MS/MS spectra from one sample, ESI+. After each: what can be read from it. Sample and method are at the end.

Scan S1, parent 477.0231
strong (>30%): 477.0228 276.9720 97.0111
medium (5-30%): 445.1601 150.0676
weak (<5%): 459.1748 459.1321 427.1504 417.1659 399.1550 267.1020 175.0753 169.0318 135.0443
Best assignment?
Unknown. RT = 410 s

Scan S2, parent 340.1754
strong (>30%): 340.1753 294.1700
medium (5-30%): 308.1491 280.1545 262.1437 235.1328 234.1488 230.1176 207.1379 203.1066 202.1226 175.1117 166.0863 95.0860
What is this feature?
Likely formula C17H25NO6 ([M+H]+, ion C17H26NO6+). Likely class: Carboxylic acids and derivatives. Confidence 0.98. RT = 416 s.
Annotated peaks: m/z 340.1753 C17H26NO6+ (precursor); m/z 308.1491 C16H22NO5+; m/z 294.1700 C16H24NO4+; m/z 280.1545 C15H22NO4+; m/z 262.1437 C15H20NO3+; m/z 235.1328 C14H19O3+; m/z 234.1488 C14H20NO2+; m/z 230.1176 C14H16NO2+; m/z 207.1379 C13H19O2+; m/z 203.1066 C13H15O2+; m/z 202.1226 C13H16NO+; m/z 175.1117 C12H15O+; m/z 166.0863 C9H12NO2+; m/z 95.0860 C7H11+

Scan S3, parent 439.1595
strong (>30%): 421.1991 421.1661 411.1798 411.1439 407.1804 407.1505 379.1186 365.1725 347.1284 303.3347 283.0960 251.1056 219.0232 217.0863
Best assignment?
Unknown. RT = 420 s

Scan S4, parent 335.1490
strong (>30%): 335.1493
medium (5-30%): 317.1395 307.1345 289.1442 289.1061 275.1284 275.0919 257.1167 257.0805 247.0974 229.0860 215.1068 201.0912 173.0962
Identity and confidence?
The ion is C18H23O6+. Confidence 0.99. RT = 446 s.
Annotated peaks: m/z 335.1493 C18H23O6+ (precursor); m/z 317.1395 C18H21O5+; m/z 289.1442 C17H21O4+; m/z 275.1284 C16H19O4+; m/z 275.0919 C15H15O5+; m/z 247.0974 C14H15O4+; m/z 229.0860 C14H13O3+; m/z 215.1068 C14H15O2+; m/z 201.0912 C13H13O2+; m/z 173.0962 C12H13O+

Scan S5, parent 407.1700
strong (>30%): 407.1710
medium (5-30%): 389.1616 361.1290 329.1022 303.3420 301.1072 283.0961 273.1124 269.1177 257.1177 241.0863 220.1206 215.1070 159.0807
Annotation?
The ion is C21H27O8+. Confidence 0.95. RT = 447 s.
Annotated peaks: m/z 407.1710 C21H27O8+ (precursor); m/z 389.1616 C21H25O7+; m/z 361.1290 C19H21O7+; m/z 329.1022 C18H17O6+; m/z 301.1072 C17H17O5+; m/z 273.1124 C16H17O4+; m/z 269.1177 C17H17O3+; m/z 257.1177 C16H17O3+; m/z 241.0863 C15H13O3+; m/z 215.1070 C14H15O2+; m/z 159.0807 C11H11O+

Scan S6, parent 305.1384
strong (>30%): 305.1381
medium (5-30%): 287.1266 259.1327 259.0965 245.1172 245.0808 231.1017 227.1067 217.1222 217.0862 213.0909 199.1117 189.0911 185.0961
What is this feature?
The ion is C17H21O5+. Confidence 1.00. RT = 448 s.
Annotated peaks: m/z 305.1381 C17H21O5+ (precursor); m/z 259.1327 C16H19O3+; m/z 259.0965 C15H15O4+; m/z 245.1172 C15H17O3+; m/z 245.0808 C14H13O4+; m/z 231.1017 C14H15O3+; m/z 227.1067 C15H15O2+; m/z 217.1222 C14H17O2+; m/z 217.0862 C13H13O3+; m/z 213.0909 C14H13O2+; m/z 199.1117 C14H15O+; m/z 189.0911 C12H13O2+; m/z 185.0961 C13H13O+

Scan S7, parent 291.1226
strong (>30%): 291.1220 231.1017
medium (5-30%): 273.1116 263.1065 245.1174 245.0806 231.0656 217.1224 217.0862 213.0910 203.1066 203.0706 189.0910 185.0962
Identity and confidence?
The ion is C16H19O5+. Confidence 1.00. RT = 450 s.
Annotated peaks: m/z 291.1220 C16H19O5+ (precursor); m/z 245.1174 C15H17O3+; m/z 231.1017 C14H15O3+; m/z 231.0656 C13H11O4+; m/z 217.1224 C14H17O2+; m/z 217.0862 C13H13O3+; m/z 213.0910 C14H13O2+; m/z 203.1066 C13H15O2+; m/z 203.0706 C12H11O3+; m/z 189.0910 C12H13O2+; m/z 185.0962 C13H13O+

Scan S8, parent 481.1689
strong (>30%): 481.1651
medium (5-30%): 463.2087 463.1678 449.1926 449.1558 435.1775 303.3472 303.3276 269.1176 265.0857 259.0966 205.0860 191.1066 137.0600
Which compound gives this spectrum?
Unknown. RT = 451 s

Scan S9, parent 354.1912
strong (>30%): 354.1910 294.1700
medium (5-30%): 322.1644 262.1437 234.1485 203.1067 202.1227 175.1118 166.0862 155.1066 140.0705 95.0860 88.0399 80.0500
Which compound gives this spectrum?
Likely formula C18H27NO6 ([M+H]+, ion C18H28NO6+). Confidence 0.96. RT = 452 s.
Annotated peaks: m/z 354.1910 C18H28NO6+ (precursor); m/z 294.1700 C16H24NO4+; m/z 262.1437 C15H20NO3+; m/z 203.1067 C13H15O2+; m/z 202.1227 C13H16NO+; m/z 175.1118 C12H15O+; m/z 166.0862 C9H12NO2+; m/z 155.1066 C9H15O2+; m/z 140.0705 C7H10NO2+; m/z 95.0860 C7H11+; m/z 88.0399 C3H6NO2+; m/z 80.0500 C5H6N+
Chance of each structure for C18H27NO6 [M+H]+: COC(=O)CC1C(C(C)=CC=CC(C)C(=O)OC)CNC1C(=O)OC (in silico) 14%; none of these 86%

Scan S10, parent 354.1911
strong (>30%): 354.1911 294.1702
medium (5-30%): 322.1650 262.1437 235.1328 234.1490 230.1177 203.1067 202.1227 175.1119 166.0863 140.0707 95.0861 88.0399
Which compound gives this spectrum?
Likely formula C18H27NO6 ([M+H]+, ion C18H28NO6+). Confidence 0.96. RT = 458 s.
Annotated peaks: m/z 354.1911 C18H28NO6+ (precursor); m/z 322.1650 C17H24NO5+; m/z 294.1702 C16H24NO4+; m/z 262.1437 C15H20NO3+; m/z 235.1328 C14H19O3+; m/z 234.1490 C14H20NO2+; m/z 203.1067 C13H15O2+; m/z 202.1227 C13H16NO+; m/z 175.1119 C12H15O+; m/z 166.0863 C9H12NO2+; m/z 140.0707 C7H10NO2+; m/z 95.0861 C7H11+; m/z 88.0399 C3H6NO2+
Chance of each structure for C18H27NO6 [M+H]+: COC(=O)CC1C(C(C)=CC=CC(C)C(=O)OC)CNC1C(=O)OC (in silico) 14%; none of these 86%

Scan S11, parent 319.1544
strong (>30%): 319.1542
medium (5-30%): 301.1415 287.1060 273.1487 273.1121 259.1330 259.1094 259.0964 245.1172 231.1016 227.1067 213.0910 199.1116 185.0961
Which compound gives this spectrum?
The ion is C18H23O5+. Confidence 1.00. RT = 459 s.
Annotated peaks: m/z 319.1542 C18H23O5+ (precursor); m/z 273.1487 C17H21O3+; m/z 273.1121 C16H17O4+; m/z 259.1330 C16H19O3+; m/z 259.0964 C15H15O4+; m/z 245.1172 C15H17O3+; m/z 231.1016 C14H15O3+; m/z 227.1067 C15H15O2+; m/z 213.0910 C14H13O2+; m/z 199.1116 C14H15O+; m/z 185.0961 C13H13O+

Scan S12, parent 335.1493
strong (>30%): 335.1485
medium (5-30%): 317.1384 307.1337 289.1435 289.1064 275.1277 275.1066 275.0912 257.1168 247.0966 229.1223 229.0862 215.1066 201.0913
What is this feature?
The ion is C18H23O6+. Confidence 0.99. RT = 461 s.
Annotated peaks: m/z 335.1485 C18H23O6+ (precursor); m/z 317.1384 C18H21O5+; m/z 289.1435 C17H21O4+; m/z 275.1277 C16H19O4+; m/z 247.0966 C14H15O4+; m/z 229.1223 C15H17O2+; m/z 229.0862 C14H13O3+; m/z 215.1066 C14H15O2+; m/z 201.0913 C13H13O2+

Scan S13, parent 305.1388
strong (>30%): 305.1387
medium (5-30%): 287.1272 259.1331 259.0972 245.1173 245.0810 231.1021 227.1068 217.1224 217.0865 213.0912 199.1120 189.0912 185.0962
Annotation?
The ion is C17H21O5+. Confidence 1.00. RT = 462 s.
Annotated peaks: m/z 305.1387 C17H21O5+ (precursor); m/z 259.1331 C16H19O3+; m/z 259.0972 C15H15O4+; m/z 245.1173 C15H17O3+; m/z 245.0810 C14H13O4+; m/z 231.1021 C14H15O3+; m/z 227.1068 C15H15O2+; m/z 217.1224 C14H17O2+; m/z 217.0865 C13H13O3+; m/z 213.0912 C14H13O2+; m/z 199.1120 C14H15O+; m/z 189.0912 C12H13O2+; m/z 185.0962 C13H13O+

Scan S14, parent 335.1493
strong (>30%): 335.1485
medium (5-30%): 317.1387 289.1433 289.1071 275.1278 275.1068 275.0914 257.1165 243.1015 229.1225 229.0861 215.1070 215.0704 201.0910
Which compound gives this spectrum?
The ion is C18H23O6+. Confidence 0.92. RT = 467 s.
Annotated peaks: m/z 335.1485 C18H23O6+ (precursor); m/z 317.1387 C18H21O5+; m/z 289.1433 C17H21O4+; m/z 289.1071 C16H17O5+; m/z 275.1278 C16H19O4+; m/z 275.0914 C15H15O5+; m/z 243.1015 C15H15O3+; m/z 229.1225 C15H17O2+; m/z 229.0861 C14H13O3+; m/z 215.1070 C14H15O2+; m/z 215.0704 C13H11O3+; m/z 201.0910 C13H13O2+

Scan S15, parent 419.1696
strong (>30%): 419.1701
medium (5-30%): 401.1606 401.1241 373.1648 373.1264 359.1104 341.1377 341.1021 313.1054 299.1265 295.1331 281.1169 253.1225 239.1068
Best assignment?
The ion is C22H27O8+. Confidence 0.98. RT = 467 s.
Annotated peaks: m/z 419.1701 C22H27O8+ (precursor); m/z 401.1606 C22H25O7+; m/z 373.1648 C21H25O6+; m/z 341.1021 C19H17O6+; m/z 295.1331 C19H19O3+; m/z 253.1225 C17H17O2+; m/z 239.1068 C16H15O2+

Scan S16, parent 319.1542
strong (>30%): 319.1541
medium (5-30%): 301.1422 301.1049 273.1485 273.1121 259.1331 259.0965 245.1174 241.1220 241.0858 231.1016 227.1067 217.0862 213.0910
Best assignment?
The ion is C18H23O5+. Confidence 1.00. RT = 468 s.
Annotated peaks: m/z 319.1541 C18H23O5+ (precursor); m/z 273.1485 C17H21O3+; m/z 273.1121 C16H17O4+; m/z 259.1331 C16H19O3+; m/z 259.0965 C15H15O4+; m/z 245.1174 C15H17O3+; m/z 241.0858 C15H13O3+; m/z 231.1016 C14H15O3+; m/z 227.1067 C15H15O2+; m/z 217.0862 C13H13O3+; m/z 213.0910 C14H13O2+

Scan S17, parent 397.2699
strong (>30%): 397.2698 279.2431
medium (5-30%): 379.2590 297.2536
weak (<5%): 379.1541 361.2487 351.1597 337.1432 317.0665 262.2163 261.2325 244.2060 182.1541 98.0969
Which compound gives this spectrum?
Best ion formula, uncertain: C21H37N2O5+. Confidence 0.57. RT = 469 s.
Annotated peaks: m/z 397.2698 C21H37N2O5+ (precursor); m/z 379.2590 C21H35N2O4+; m/z 297.2536 C17H33N2O2+; m/z 279.2431 C17H31N2O+; m/z 244.2060 C17H26N+; m/z 182.1541 C11H20NO+; m/z 98.0969 C6H12N+

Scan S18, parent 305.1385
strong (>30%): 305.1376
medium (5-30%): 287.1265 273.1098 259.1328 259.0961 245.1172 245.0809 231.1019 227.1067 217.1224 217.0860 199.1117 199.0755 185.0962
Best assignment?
The ion is C17H21O5+. Confidence 1.00. RT = 470 s.
Annotated peaks: m/z 305.1376 C17H21O5+ (precursor); m/z 259.1328 C16H19O3+; m/z 245.1172 C15H17O3+; m/z 245.0809 C14H13O4+; m/z 231.1019 C14H15O3+; m/z 227.1067 C15H15O2+; m/z 217.1224 C14H17O2+; m/z 217.0860 C13H13O3+; m/z 199.1117 C14H15O+; m/z 199.0755 C13H11O2+; m/z 185.0962 C13H13O+

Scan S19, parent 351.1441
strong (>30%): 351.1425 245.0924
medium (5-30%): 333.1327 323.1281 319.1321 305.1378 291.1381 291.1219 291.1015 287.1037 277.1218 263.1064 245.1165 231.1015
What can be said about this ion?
No annotation. RT = 471 s

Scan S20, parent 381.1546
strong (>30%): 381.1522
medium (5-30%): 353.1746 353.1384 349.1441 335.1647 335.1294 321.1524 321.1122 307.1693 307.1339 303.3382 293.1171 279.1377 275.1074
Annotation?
Unassigned. RT = 472 s

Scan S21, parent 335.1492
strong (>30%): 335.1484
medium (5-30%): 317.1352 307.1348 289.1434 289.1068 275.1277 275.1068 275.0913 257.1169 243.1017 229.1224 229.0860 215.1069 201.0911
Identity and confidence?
The ion is C18H23O6+. Confidence 0.95. RT = 473 s.
Annotated peaks: m/z 335.1484 C18H23O6+ (precursor); m/z 289.1434 C17H21O4+; m/z 289.1068 C16H17O5+; m/z 275.1277 C16H19O4+; m/z 275.0913 C15H15O5+; m/z 243.1017 C15H15O3+; m/z 229.1224 C15H17O2+; m/z 229.0860 C14H13O3+; m/z 215.1069 C14H15O2+; m/z 201.0911 C13H13O2+

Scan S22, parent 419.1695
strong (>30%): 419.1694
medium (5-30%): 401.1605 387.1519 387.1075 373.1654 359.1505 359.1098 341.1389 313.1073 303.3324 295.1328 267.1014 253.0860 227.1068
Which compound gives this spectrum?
The ion is C22H27O8+. Confidence 0.98. RT = 477 s.
Annotated peaks: m/z 419.1694 C22H27O8+ (precursor); m/z 401.1605 C22H25O7+; m/z 373.1654 C21H25O6+; m/z 359.1505 C20H23O6+; m/z 341.1389 C20H21O5+; m/z 313.1073 C18H17O5+; m/z 295.1328 C19H19O3+; m/z 267.1014 C17H15O3+; m/z 253.0860 C16H13O3+; m/z 227.1068 C15H15O2+

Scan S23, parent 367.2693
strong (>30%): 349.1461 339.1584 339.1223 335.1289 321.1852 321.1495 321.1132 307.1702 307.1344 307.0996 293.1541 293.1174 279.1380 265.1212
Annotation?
Unknown. RT = 478 s

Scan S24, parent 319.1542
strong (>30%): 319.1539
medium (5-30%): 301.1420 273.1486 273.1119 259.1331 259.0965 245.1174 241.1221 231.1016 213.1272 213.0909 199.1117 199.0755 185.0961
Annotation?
The ion is C18H23O5+. Confidence 0.99. RT = 484 s.
Annotated peaks: m/z 319.1539 C18H23O5+ (precursor); m/z 273.1486 C17H21O3+; m/z 259.1331 C16H19O3+; m/z 259.0965 C15H15O4+; m/z 245.1174 C15H17O3+; m/z 241.1221 C16H17O2+; m/z 231.1016 C14H15O3+; m/z 213.1272 C15H17O+; m/z 213.0909 C14H13O2+; m/z 199.1117 C14H15O+; m/z 199.0755 C13H11O2+; m/z 185.0961 C13H13O+

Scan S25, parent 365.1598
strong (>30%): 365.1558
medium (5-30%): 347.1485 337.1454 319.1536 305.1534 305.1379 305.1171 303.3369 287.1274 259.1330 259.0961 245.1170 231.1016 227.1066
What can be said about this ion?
No confident match or formula. RT = 485 s

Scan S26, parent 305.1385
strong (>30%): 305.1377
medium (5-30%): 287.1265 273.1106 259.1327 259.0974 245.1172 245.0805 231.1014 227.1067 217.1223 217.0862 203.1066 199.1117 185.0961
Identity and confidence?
The ion is C17H21O5+. Confidence 1.00. RT = 485 s.
Annotated peaks: m/z 305.1377 C17H21O5+ (precursor); m/z 259.1327 C16H19O3+; m/z 259.0974 C15H15O4+; m/z 245.1172 C15H17O3+; m/z 231.1014 C14H15O3+; m/z 227.1067 C15H15O2+; m/z 217.1223 C14H17O2+; m/z 217.0862 C13H13O3+; m/z 203.1066 C13H15O2+; m/z 199.1117 C14H15O+; m/z 185.0961 C13H13O+

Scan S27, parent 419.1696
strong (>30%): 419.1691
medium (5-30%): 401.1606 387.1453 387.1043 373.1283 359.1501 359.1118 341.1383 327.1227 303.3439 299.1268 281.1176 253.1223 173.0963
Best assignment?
The ion is C22H27O8+. Confidence 0.98. RT = 490 s.
Annotated peaks: m/z 419.1691 C22H27O8+ (precursor); m/z 401.1606 C22H25O7+; m/z 387.1453 C21H23O7+; m/z 373.1283 C20H21O7+; m/z 359.1501 C20H23O6+; m/z 341.1383 C20H21O5+; m/z 327.1227 C19H19O5+; m/z 281.1176 C18H17O3+; m/z 253.1223 C17H17O2+; m/z 173.0963 C12H13O+

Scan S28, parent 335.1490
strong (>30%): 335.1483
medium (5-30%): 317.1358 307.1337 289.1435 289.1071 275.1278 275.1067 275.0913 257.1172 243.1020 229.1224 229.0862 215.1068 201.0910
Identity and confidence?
The ion is C18H23O6+. Confidence 0.94. RT = 491 s.
Annotated peaks: m/z 335.1483 C18H23O6+ (precursor); m/z 289.1435 C17H21O4+; m/z 289.1071 C16H17O5+; m/z 275.1278 C16H19O4+; m/z 275.0913 C15H15O5+; m/z 257.1172 C16H17O3+; m/z 243.1020 C15H15O3+; m/z 229.1224 C15H17O2+; m/z 229.0862 C14H13O3+; m/z 215.1068 C14H15O2+; m/z 201.0910 C13H13O2+

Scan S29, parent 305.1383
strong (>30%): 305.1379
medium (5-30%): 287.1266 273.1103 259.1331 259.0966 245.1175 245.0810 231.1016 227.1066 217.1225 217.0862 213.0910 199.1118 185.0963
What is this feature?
The ion is C17H21O5+. Confidence 1.00. RT = 491 s.
Annotated peaks: m/z 305.1379 C17H21O5+ (precursor); m/z 259.1331 C16H19O3+; m/z 259.0966 C15H15O4+; m/z 245.1175 C15H17O3+; m/z 245.0810 C14H13O4+; m/z 231.1016 C14H15O3+; m/z 227.1066 C15H15O2+; m/z 217.1225 C14H17O2+; m/z 217.0862 C13H13O3+; m/z 213.0910 C14H13O2+; m/z 199.1118 C14H15O+; m/z 185.0963 C13H13O+

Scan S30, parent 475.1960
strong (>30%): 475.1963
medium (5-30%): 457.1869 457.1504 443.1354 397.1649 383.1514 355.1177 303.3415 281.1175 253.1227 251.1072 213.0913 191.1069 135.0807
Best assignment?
The ion is C25H31O9+. Confidence 0.95. RT = 493 s.
Annotated peaks: m/z 475.1963 C25H31O9+ (precursor); m/z 457.1869 C25H29O8+; m/z 397.1649 C23H25O6+; m/z 383.1514 C22H23O6+; m/z 355.1177 C20H19O6+; m/z 281.1175 C18H17O3+; m/z 253.1227 C17H17O2+; m/z 251.1072 C17H15O2+; m/z 213.0913 C14H13O2+; m/z 191.1069 C12H15O2+; m/z 135.0807 C9H11O+

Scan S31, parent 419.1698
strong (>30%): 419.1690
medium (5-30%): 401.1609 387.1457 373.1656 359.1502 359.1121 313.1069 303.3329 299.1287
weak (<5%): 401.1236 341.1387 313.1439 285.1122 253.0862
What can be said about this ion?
The ion is C22H27O8+. Confidence 1.00. RT = 496 s.
Annotated peaks: m/z 419.1690 C22H27O8+ (precursor); m/z 401.1609 C22H25O7+; m/z 387.1457 C21H23O7+; m/z 373.1656 C21H25O6+; m/z 359.1502 C20H23O6+; m/z 341.1387 C20H21O5+; m/z 313.1439 C19H21O4+; m/z 313.1069 C18H17O5+; m/z 299.1287 C18H19O4+; m/z 285.1122 C17H17O4+; m/z 253.0862 C16H13O3+

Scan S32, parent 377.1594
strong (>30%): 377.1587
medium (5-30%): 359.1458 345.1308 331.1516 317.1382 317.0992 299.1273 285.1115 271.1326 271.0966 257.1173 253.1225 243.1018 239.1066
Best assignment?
The ion is C20H25O7+. Confidence 0.99. RT = 499 s.
Annotated peaks: m/z 377.1587 C20H25O7+ (precursor); m/z 317.1382 C18H21O5+; m/z 271.0966 C16H15O4+; m/z 257.1173 C16H17O3+; m/z 253.1225 C17H17O2+; m/z 243.1018 C15H15O3+; m/z 239.1066 C16H15O2+

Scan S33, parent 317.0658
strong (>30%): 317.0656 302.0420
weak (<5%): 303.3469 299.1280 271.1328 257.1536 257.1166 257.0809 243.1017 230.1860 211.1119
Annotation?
The ion is C16H13O7+. Likely class: Flavonoids. Confidence 1.00. RT = 503 s.
Annotated peaks: m/z 317.0656 C16H13O7+ (precursor); m/z 302.0420 C15H10O7+•

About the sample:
Listed for the study as a whole: Synechococcus, environmental samples
Mass spectrometer: Orbitrap QExactive HF
Preparation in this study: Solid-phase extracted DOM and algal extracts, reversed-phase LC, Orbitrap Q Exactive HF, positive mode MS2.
Material: mixture of algal extract and marine DOM
Project: DOM Interlab-LCMS 2021 - lab15
